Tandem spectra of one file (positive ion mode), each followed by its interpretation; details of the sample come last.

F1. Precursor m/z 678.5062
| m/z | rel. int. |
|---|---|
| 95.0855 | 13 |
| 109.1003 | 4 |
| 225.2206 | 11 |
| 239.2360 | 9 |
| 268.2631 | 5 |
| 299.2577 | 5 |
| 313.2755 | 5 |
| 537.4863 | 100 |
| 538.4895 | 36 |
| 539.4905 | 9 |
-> [M+H]+ of PE 31:0, C36H72NO8P (rule-based lipid annotation). Retention time: 500 s.
Annotated peaks: 95.0855 C7H11+; 109.1003 C8H13+; 225.2206 C15H29O+; 239.2360 C16H31O+; 268.2631 C17H34NO+; 299.2577 C18H35O3+; 537.4863 C34H65O4+

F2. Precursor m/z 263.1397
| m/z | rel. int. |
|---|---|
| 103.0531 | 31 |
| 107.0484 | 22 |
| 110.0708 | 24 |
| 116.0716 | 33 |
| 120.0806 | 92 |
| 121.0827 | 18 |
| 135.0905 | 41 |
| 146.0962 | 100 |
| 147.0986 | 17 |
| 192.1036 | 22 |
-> C14H19N2O3+; most likely C14H18N2O3 as [M+H]+. No structure assigned. Retention time: 136 s.
Annotated peaks: 103.0531 C8H7+; 107.0484 C7H7O+; 120.0806 C8H10N+; 135.0905 C8H11N2+; 146.0962 C10H12N+

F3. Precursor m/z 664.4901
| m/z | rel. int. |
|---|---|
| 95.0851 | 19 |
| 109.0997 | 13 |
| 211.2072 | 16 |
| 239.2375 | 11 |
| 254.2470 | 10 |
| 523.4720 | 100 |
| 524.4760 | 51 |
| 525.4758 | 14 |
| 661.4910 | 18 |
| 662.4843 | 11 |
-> Lipid: PE 30:0 (C35H70NO8P, [M+H]+). Retention time: 516 s.
Annotated peaks: 95.0851 C7H11+; 239.2375 C16H31O+; 254.2470 C16H32NO+; 523.4720 C33H63O4+

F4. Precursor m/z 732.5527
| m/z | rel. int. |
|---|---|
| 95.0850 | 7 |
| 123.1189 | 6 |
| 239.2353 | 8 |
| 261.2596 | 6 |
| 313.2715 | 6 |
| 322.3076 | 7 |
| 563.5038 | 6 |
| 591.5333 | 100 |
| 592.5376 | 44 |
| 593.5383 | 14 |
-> [M+H]+ of PE 35:1, C40H78NO8P (rule-based lipid annotation). Retention time: 480 s.
Annotated peaks: 95.0850 C7H11+; 239.2353 C16H31O+; 313.2715 C19H37O3+; 563.5038 C36H67O4+; 591.5333 C38H71O4+

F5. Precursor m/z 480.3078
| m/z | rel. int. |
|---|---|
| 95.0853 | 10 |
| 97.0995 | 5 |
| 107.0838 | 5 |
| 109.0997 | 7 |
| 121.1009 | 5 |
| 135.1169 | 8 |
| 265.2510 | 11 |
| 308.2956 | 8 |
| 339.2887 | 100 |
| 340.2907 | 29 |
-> [M+H]+ of LPE 18:1, C23H46NO7P (rule-based lipid annotation). Retention time: 392 s.
Annotated peaks: 95.0853 C7H11+; 121.1009 C9H13+; 135.1169 C10H15+; 265.2510 C18H33O+; 308.2956 C20H38NO+; 339.2887 C21H39O3+

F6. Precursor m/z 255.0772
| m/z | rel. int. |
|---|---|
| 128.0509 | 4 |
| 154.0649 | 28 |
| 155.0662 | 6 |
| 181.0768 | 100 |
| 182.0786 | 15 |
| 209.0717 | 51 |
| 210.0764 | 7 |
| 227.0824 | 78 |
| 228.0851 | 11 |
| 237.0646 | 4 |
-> C14H11N2O3+; most likely C14H10N2O3 as [M+H]+. No structure assigned. Retention time: 276 s.
Annotated peaks: 154.0649 C11H8N+; 181.0768 C12H9N2+ (loss of C2H2O3); 209.0717 C13H9N2O+ (loss of CH2O2); 227.0824 C13H11N2O2+ (loss of CO)
Possible structures for C14H10N2O3 [M+H]+ (probability): 0.15 9H-Pyrido(3,4-b)indole-3-carboxylic acid, 1-acetyl-, CC(=O)c1nc(C(=O)O)cc2c1[nH]c1ccccc12; 0.10 O=C(O)c1cc2c([nH]c3ccccc32)c(C=CO)n1 (in silico); 0.75 other

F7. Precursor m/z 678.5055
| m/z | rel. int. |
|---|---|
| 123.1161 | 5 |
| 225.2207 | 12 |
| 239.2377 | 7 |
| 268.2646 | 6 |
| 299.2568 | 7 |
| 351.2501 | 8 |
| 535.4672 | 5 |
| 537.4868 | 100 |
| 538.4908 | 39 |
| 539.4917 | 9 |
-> PE 31:0, C36H72NO8P, [M+H]+; phosphatidylethanolamine by its class-specific fragments. Retention time: 498 s.
Annotated peaks: 123.1161 C9H15+; 225.2207 C15H29O+; 239.2377 C16H31O+; 268.2646 C17H34NO+; 299.2568 C18H35O3+; 537.4868 C34H65O4+

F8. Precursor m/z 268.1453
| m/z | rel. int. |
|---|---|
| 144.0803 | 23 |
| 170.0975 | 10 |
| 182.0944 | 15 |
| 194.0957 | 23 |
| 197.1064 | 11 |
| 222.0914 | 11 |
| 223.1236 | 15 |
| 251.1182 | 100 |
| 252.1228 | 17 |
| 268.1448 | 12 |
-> C16H18N3O+; most likely C16H17N3O as [M+H]+. No structure assigned. Retention time: 262 s.
Annotated peaks: 144.0803 C10H10N+; 194.0957 C14H12N+ (loss of C2H6N2O); 197.1064 C13H13N2+ (loss of C3H5NO); 222.0914 C15H12NO+ (loss of CH6N2); 223.1236 C15H15N2+ (loss of CH3NO); 251.1182 C16H15N2O+ (loss of NH3); 268.1448 C16H18N3O+ precursor
Possible structures for C16H17N3O [M+H]+ (probability): 0.15 NC(=O)C1=CN2CCc3c([nH]c4ccccc34)C2CC1 (in silico); 0.85 other

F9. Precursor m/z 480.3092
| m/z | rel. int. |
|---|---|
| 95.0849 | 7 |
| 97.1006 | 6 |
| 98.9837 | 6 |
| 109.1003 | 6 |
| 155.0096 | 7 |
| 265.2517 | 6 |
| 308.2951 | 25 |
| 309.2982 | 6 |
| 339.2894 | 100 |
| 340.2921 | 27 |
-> Fragments are those of a lysophosphatidylethanolamine. Mass fits LPE 18:1, C23H46NO7P, as [M+H]+. Retention time: 399 s.
Annotated peaks: 95.0849 C7H11+; 97.1006 C7H13+; 98.9837 H4O4P+; 109.1003 C8H13+; 155.0096 C3H8O5P+; 265.2517 C18H33O+; 308.2951 C20H38NO+; 339.2894 C21H39O3+

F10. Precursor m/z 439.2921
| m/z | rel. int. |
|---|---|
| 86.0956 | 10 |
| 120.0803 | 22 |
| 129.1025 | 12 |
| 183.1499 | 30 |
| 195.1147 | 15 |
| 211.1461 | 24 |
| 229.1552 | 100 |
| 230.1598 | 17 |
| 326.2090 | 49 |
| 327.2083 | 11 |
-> C22H39N4O5+; most likely C22H38N4O5 as [M+H]+. No structure assigned. Retention time: 232 s.
Annotated peaks: 86.0956 C5H12N+; 120.0803 C8H10N+; 129.1025 C6H13N2O+; 183.1499 C10H19N2O+; 229.1552 C11H21N2O3+; 327.2083 C20H27N2O2+

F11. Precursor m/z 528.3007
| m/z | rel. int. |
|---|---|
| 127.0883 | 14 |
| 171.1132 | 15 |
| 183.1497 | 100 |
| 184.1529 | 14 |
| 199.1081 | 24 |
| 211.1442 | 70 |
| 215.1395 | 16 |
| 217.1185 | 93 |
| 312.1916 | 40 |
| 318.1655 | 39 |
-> C24H42N5O8+; most likely C24H41N5O8 as [M+H]+. No structure assigned. Retention time: 102 s.
Annotated peaks: 171.1132 C8H15N2O2+; 183.1497 C10H19N2O+; 199.1081 C9H15N2O3+; 211.1442 C11H19N2O2+; 215.1395 C10H19N2O3+; 217.1185 C9H17N2O4+; 312.1916 C15H26N3O4+; 318.1655 C13H24N3O6+
Possible structures for C24H41N5O8 [M+H]+ (probability): 0.13 CC(C)CC(NC(=O)C1CCCN1)C(=O)NC(C(=O)N1CCCC1C(=O)NC(C(=O)O)C(C)O)C(C)O (in silico); 0.05 CCC(C)C(NC(=O)C1CCCN1)C(=O)NC(C(=O)N1CCCC1C(=O)NC(C(=O)O)C(C)O)C(C)O (in silico); 0.82 other

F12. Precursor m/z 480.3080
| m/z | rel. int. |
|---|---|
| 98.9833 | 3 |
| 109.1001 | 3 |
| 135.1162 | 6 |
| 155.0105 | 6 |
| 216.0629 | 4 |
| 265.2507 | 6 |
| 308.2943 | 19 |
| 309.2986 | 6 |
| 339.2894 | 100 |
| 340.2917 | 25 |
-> Level 3: LPE 18:1 | C23H46NO7P | [M+H]+. The chain is known only by its carbons and double bonds. Retention time: 397 s.
Annotated peaks: 135.1162 C10H15+; 155.0105 C3H8O5P+; 216.0629 C5H15NO6P+; 265.2507 C18H33O+; 308.2943 C20H38NO+; 339.2894 C21H39O3+

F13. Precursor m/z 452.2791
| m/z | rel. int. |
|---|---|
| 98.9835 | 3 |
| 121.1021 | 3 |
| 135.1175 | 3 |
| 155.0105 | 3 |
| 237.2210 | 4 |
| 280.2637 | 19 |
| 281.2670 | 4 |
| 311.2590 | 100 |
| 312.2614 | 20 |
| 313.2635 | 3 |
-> Lipid: LPE 16:1 (C21H42NO7P, [M+H]+). Retention time: 365 s.
Annotated peaks: 280.2637 C18H34NO+; 311.2590 C19H35O3+

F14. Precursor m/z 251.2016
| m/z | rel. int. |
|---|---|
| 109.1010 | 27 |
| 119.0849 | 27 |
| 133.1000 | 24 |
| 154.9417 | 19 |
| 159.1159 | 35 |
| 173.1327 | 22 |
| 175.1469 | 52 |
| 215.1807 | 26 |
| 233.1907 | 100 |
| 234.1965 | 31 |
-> Ion formula C16H27O2+; adduct and structure open. Retention time: 334 s.
Annotated peaks: 109.1010 C8H13+; 119.0849 C9H11+; 133.1000 C10H13+; 173.1327 C13H17+ (loss of C3H10O2); 175.1469 C13H19+ (loss of C3H8O2); 233.1907 C16H25O+ (loss of H2O)
Possible structures for C16H26O2 [M+H]+ (probability): 0.20 Sclareolide, CC1(C)CCCC2(C)C1CCC1(C)OC(=O)CC12; 0.09 CC12CCC3C(C)(C)C(=O)CCC3(C)C1CCO2; 0.71 other

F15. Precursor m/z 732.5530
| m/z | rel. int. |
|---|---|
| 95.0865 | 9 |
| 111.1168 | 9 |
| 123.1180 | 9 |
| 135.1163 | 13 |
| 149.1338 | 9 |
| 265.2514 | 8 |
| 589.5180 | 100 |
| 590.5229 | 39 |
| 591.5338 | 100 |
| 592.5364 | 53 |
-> Ion formula C40H79NO8P+; adduct and structure open. Class: Glycerophospholipids. Retention time: 561 s.
Annotated peaks: 111.1168 C8H15+; 135.1163 C10H15+; 265.2514 C18H33O+; 589.5180 C38H69O4+; 591.5338 C38H71O4+

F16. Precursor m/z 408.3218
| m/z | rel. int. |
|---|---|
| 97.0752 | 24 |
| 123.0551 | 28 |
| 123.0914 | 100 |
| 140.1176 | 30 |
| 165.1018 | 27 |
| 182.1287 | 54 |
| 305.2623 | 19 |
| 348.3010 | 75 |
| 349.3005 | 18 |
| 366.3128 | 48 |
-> C23H42N3O3+ fits the precursor and fragments; [M+H]+ of C23H41N3O3. Structure not assigned. Retention time: 338 s.
Annotated peaks: 97.0752 C5H9N2+; 123.0551 C6H7N2O+; 123.0914 C7H11N2+; 140.1176 C7H14N3+; 165.1018 C9H13N2O+; 182.1287 C9H16N3O+; 348.3010 C21H38N3O+ (loss of C2H4O2)

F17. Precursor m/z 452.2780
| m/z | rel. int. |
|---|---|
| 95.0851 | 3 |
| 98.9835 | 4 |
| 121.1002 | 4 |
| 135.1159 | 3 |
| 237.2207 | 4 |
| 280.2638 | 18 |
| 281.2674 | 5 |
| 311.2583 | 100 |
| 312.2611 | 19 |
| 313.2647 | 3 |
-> Fragments are those of a lysophosphatidylethanolamine. Mass fits LPE 16:1, C21H42NO7P, as [M+H]+. Double-bond position and branching are not determined. Retention time: 367 s.
Annotated peaks: 98.9835 H4O4P+; 121.1002 C9H13+; 237.2207 C16H29O+; 280.2638 C18H34NO+; 311.2583 C19H35O3+

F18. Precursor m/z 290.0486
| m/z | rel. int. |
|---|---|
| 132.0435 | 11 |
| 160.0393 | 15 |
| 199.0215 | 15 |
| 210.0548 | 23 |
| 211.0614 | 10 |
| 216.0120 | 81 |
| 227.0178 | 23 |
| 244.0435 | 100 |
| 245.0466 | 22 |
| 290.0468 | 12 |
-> C14H12NO4S+; most likely C14H11NO4S as [M+H]+. No structure assigned. Retention time: 274 s.
Annotated peaks: 132.0435 C8H6NO+; 160.0393 C9H6NO2+; 199.0215 C12H7OS+ (loss of C2H5NO3); 210.0548 C13H8NO2+ (loss of CH4O2S); 216.0120 C11H6NO2S+ (loss of C3H6O2); 244.0435 C13H10NO2S+ (loss of CH2O2); 290.0468 C14H12NO4S+ precursor
Possible structures for C14H11NO4S [M+H]+ (probability): 0.20 O=C1C2=C(SCCC(C(=O)O)N2)C(=O)c2ccccc21 (in silico); 0.80 other

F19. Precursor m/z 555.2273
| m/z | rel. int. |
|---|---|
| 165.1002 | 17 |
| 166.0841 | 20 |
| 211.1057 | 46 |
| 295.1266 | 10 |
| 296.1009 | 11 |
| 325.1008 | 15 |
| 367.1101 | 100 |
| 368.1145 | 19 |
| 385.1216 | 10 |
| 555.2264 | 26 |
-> C22H36N4NaO11+; most likely C22H36N4O11 as [M+Na]+. No structure assigned. Retention time: 93 s.
Annotated peaks: 165.1002 C7H14N2NaO+; 166.0841 C7H13NNaO2+; 211.1057 C8H16N2NaO3+; 555.2264 C22H36N4NaO11+ precursor
Possible structures for C22H36N4O11 [M+Na]+ (probability): 0.20 CC(=O)NCCCCC(NC(=O)CC(O)(CC(=O)NC(CCCCNC(C)=O)C(=O)O)C(=O)O)C(=O)O (in silico); 0.80 other

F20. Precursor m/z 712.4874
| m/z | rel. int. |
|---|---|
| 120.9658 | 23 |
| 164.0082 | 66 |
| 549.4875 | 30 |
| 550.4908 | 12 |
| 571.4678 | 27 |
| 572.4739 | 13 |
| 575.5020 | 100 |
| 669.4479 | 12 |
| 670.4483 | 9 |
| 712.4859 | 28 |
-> C37H72NNaO8P+; most likely C37H72NO8P as [M+Na]+. No structure assigned. Class: Glycerophospholipids. Retention time: 494 s.
Annotated peaks: 164.0082 C2H8NNaO4P+; 571.4678 C35H64NaO4+; 575.5020 C35H68NaO4+; 669.4479 C35H67NaO8P+ (loss of C2H5N); 712.4859 C37H72NNaO8P+ precursor

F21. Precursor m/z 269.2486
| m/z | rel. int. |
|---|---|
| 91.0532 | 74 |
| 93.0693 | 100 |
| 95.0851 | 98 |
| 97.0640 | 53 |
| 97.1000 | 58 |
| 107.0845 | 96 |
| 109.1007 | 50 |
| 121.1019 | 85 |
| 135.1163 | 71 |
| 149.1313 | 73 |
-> Ion formula C17H33O2+; adduct and structure open. Retention time: 497 s.
Annotated peaks: 91.0532 C7H7+; 93.0693 C7H9+; 95.0851 C7H11+; 97.0640 C6H9O+; 107.0845 C8H11+; 109.1007 C8H13+; 121.1019 C9H13+; 135.1163 C10H15+

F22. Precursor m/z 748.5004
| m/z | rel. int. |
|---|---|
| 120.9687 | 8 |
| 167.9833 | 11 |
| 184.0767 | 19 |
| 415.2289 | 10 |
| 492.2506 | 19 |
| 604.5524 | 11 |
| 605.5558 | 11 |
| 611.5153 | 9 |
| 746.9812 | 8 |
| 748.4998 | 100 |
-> No confident match or formula. Retention time: 540 s.

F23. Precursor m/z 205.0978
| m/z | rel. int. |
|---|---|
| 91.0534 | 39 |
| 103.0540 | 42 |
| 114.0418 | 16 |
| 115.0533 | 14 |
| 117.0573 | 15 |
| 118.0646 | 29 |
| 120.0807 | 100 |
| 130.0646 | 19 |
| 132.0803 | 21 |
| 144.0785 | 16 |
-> C11H13N2O2+; most likely C11H12N2O2 as [M+H]+. No structure assigned. Retention time: 81 s.
Annotated peaks: 91.0534 C7H7+; 103.0540 C8H7+; 115.0533 C9H7+ (loss of C2H6N2O2); 117.0573 C8H7N+•; 118.0646 C8H8N+ (loss of C3H5NO2); 120.0807 C8H10N+ (loss of C3H3NO2); 130.0646 C9H8N+ (loss of C2H5NO2); 132.0803 C9H10N+ (loss of C2H3NO2)
Possible structures for C11H12N2O2 [M+H]+ (probability): 0.32 O=C1CNC(=O)C(Cc2ccccc2)N1; 0.04 3-[(1S)-1-amino-2-phenylethyl]-4H-1,2-oxazol-5-one, NC(Cc1ccccc1)C1=NOC(=O)C1; 0.64 other

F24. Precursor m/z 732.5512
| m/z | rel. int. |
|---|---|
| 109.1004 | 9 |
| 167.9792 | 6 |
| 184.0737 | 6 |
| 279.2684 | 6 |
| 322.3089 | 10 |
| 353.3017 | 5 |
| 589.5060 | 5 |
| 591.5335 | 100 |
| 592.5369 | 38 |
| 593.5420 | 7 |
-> Ion formula C40H79NO8P+; adduct and structure open. Retention time: 481 s.
Annotated peaks: 109.1004 C8H13+; 184.0737 C5H15NO4P+; 279.2684 C19H35O+; 322.3089 C21H40NO+; 591.5335 C38H71O4+

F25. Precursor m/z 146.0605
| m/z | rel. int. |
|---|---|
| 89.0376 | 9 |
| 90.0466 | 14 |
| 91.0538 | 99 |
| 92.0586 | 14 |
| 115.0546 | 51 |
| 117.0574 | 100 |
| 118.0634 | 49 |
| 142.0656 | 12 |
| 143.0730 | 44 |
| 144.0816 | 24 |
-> Ion formula C9H8NO+; adduct and structure open. Retention time: 51 s.
Annotated peaks: 89.0376 C7H5+ (loss of C2H3NO); 90.0466 C7H6+•; 91.0538 C7H7+ (loss of C2HNO); 117.0574 C8H7N+•

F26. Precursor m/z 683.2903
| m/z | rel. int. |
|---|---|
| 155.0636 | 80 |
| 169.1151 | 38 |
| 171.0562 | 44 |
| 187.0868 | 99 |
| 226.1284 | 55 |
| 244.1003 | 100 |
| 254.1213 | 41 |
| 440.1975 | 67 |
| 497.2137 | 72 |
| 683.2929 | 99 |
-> Not annotated. Retention time: 172 s.

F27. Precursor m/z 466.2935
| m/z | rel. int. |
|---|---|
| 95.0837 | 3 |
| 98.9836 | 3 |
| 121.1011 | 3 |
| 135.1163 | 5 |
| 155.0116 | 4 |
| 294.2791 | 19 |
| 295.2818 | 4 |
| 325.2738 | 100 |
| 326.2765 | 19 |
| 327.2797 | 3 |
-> [M+H]+ of LPE 17:1, C22H44NO7P (rule-based lipid annotation). Double-bond position and branching are not determined. Retention time: 386 s.
Annotated peaks: 135.1163 C10H15+; 294.2791 C19H36NO+; 325.2738 C20H37O3+

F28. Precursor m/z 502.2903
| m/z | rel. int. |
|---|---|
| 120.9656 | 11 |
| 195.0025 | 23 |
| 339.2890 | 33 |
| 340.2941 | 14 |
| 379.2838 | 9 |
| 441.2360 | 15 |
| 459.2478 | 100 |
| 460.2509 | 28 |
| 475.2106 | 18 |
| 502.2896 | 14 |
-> Level 3: C23H46NO7P | [M+Na]+ | LPE 18:1 or isomer. Retention time: 399 s.
Annotated peaks: 195.0025 C3H9NaO6P+; 339.2890 C21H39O3+; 441.2360 C21H39NaO6P+ (loss of C2H7NO); 459.2478 C21H41NaO7P+ (loss of C2H5N); 502.2896 C23H46NNaO7P+ precursor

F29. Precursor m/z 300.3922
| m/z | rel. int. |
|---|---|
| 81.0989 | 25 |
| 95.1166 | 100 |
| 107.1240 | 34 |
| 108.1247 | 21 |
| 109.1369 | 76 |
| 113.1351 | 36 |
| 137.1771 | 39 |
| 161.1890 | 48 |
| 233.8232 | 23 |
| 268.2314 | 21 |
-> Unknown. Retention time: 446 s.

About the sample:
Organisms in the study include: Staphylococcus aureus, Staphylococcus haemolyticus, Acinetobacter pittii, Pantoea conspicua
Mass spectrometer: maXis
Study design: Bacterial isolates from the International Space Station were extracted with 50% methanol and profiled by C18 LC-MS/MS in positive mode. The study pairs metabolomic data with metagenomes of each isolate. Runs include isolate samples, solvent and resuspension buffer blanks.
Sample metadata: method: C18 reversed phase, positive mode, maXis Impact; material: bacterial isolate extract; extract: 50% methanol
Title: Metabolome vs Metagenome Project
MassIVE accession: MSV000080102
